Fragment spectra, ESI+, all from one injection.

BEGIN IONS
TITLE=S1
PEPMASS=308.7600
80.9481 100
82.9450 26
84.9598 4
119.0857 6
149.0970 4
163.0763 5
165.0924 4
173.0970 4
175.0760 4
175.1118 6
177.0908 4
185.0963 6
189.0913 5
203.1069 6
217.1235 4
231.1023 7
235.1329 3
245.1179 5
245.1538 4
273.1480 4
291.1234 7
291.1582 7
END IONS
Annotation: No annotation. tR 0.6 min.

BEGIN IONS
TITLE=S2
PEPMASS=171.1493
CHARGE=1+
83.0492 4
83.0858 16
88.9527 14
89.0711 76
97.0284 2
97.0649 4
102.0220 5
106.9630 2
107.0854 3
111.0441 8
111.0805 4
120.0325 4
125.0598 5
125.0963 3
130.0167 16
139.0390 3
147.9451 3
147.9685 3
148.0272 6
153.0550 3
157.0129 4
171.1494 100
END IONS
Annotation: Fragments: 89.0711 C3H9N2O+, 83.0858 C6H11+. C9H19N2O+; most likely C9H18N2O as [M+H]+. No structure assigned. Estimated probability 0.93. tR 0.5 min.

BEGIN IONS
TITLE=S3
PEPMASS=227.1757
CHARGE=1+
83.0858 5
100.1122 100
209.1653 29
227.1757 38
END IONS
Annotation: Main product ions: 209.1653 C12H21N2O+, 100.1122 C6H14N+, 83.0858 C6H11+. Composition C12H23N2O2+; not identified further. Estimated probability 1.00. tR 0.5 min.

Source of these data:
Source given for the study: environmental samples
MS platform: Q Exactive
Study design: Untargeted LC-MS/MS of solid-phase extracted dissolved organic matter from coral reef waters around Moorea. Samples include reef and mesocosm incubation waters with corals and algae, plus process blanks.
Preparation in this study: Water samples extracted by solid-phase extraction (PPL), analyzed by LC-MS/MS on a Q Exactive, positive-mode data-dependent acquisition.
Extract: solid-phase extraction (PPL)
Material: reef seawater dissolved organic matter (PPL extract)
Setting: coral reef, Moorea
Project: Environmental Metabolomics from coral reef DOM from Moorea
